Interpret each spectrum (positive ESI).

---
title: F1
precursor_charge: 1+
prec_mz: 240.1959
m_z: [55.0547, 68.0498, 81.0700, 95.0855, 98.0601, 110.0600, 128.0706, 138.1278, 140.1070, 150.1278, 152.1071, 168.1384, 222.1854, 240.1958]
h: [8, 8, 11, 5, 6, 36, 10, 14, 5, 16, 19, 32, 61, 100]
annotation: ["C4H7+", "C4H6N+", "C6H9+", "C7H11+", "C5H8NO+", "C6H8NO+", "C6H10NO2+", "C9H16N+", "C8H14NO+", "C10H16N+", "C9H14NO+", "C10H18NO+", "C14H24NO+", "precursor"]
Assignment: Composition C14H26NO2+; not identified further. (p = 0.99). Elutes at 4.4 min.

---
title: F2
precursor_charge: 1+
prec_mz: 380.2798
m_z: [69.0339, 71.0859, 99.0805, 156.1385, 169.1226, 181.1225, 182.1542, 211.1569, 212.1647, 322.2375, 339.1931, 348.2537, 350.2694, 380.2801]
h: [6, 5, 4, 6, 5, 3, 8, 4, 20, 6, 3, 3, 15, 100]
annotation: ["C4H5O+", "C5H11+", "C6H11O+", "C9H18NO+", "C10H17O2+", "C11H17O2+", "C11H20NO+", null, "C12H22NO2+", "C19H32NO3+", null, "C21H34NO3+", "C21H36NO3+", "precursor"]
Assignment: Composition C22H38NO4+; not identified further. (p = 0.97). Elutes at 5.6 min.

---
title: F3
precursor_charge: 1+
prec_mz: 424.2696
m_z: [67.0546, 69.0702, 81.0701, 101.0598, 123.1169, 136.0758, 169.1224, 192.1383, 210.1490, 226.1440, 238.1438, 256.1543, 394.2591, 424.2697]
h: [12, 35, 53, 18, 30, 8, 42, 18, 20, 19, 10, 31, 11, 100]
annotation: ["C5H7+", "C5H9+", "C6H9+", "C5H9O2+", "C9H15+", "C8H10NO+", "C10H17O2+", "C12H18NO+", "C12H20NO2+", "C12H20NO3+", "C13H20NO3+", "C13H22NO4+", "C22H36NO5+", "precursor"]
Assignment: C23H38NO6+; most likely C23H37NO6 as [M+H]+. No structure assigned. (p = 0.84). Elutes at 5.0 min.

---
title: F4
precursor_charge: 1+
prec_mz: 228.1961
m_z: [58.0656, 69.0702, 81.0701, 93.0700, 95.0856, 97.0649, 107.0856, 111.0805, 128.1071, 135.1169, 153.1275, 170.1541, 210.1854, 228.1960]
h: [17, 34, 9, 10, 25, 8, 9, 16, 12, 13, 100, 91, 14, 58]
annotation: ["C3H8N+", "C5H9+", "C6H9+", "C7H9+", "C7H11+", "C6H9O+", "C8H11+", "C7H11O+", "C7H14NO+", "C10H15+", "C10H17O+", "C10H20NO+", "C13H24NO+", "precursor"]
Assignment: C13H26NO2+; most likely C13H25NO2 as [M+H]+. No structure assigned. (p = 0.82). Elutes at 4.0 min.

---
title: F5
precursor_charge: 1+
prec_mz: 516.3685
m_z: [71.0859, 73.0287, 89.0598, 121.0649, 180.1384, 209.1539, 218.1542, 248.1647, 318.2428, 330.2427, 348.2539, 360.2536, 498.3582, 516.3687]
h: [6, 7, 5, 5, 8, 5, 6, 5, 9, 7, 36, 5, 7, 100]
annotation: ["C5H11+", "C3H5O2+", null, "C8H9O+", "C11H18NO+", "C13H21O2+", "C14H20NO+", "C15H22NO2+", "C20H32NO2+", "C21H32NO2+", "C21H34NO3+", "C22H34NO3+", "C31H48NO4+", "precursor"]
Assignment: Ion formula probably C31H50NO5+. (p = 0.78). Elutes at 5.8 min.

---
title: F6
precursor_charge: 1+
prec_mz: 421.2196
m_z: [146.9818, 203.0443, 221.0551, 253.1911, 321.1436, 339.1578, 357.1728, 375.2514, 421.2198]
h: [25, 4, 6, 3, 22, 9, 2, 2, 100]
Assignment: Unassigned. Elutes at 5.3 min.

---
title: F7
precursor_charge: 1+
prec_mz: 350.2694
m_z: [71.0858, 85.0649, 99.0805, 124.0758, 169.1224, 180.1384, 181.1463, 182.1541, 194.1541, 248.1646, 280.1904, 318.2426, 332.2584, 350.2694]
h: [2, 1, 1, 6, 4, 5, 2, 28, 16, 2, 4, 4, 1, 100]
annotation: ["C5H11+", "C5H9O+", "C6H11O+", "C7H10NO+", "C10H17O2+", "C11H18NO+", null, "C11H20NO+", "C12H20NO+", "C15H22NO2+", "C16H26NO3+", "C20H32NO2+", "C21H34NO2+", "precursor"]
Assignment: C21H36NO3+; most likely C21H35NO3 as [M+H]+. No structure assigned. (p = 0.86). Elutes at 5.3 min.

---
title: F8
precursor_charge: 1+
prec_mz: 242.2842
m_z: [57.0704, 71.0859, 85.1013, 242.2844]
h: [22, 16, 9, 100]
annotation: ["C4H9+", "C5H11+", "C6H13+", "precursor"]
Assignment: Composition C16H36N+; not identified further. Class: Organonitrogen compounds. (p = 1.00). Elutes at 5.3 min.

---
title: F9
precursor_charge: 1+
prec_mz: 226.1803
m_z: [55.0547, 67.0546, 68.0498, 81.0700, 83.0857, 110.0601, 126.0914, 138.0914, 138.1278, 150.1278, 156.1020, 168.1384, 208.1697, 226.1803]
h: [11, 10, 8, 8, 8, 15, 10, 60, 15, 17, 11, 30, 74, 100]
annotation: ["C4H7+", "C5H7+", "C4H6N+", "C6H9+", "C6H11+", "C6H8NO+", "C7H12NO+", "C8H12NO+", "C9H16N+", "C10H16N+", "C8H14NO2+", "C10H18NO+", "C13H22NO+", "precursor"]
Assignment: Composition C13H24NO2+; not identified further. (p = 0.99). Elutes at 3.9 min.

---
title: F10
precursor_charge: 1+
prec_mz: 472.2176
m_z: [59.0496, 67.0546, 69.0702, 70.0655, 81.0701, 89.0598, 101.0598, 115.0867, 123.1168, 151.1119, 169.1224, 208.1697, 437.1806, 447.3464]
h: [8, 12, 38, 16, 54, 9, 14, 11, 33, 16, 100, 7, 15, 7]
annotation: ["C3H7O+", "C5H7+", "C5H9+", null, "C6H9+", "C4H9O2+", "C5H9O2+", null, "C9H15+", "C10H15O+", "C10H17O2+", "C13H22NO+", "C22H29O9+", null]
Assignment: Composition C22H34NO10+; not identified further. This ion alone may not settle the call. (p = 0.97). Elutes at 3.3 min.

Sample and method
Species: Methylobacter tundripaludum
Mass spectrometer: Q-Exactive
Preparation in this study: Q-Exactive LC-MS/MS with collision energy 15 or stepped; HPLC fractions of extract re-analysed.
Sample metadata: method: stepped collision energy
Title: Methylobacter Natural Product Discovery
Repository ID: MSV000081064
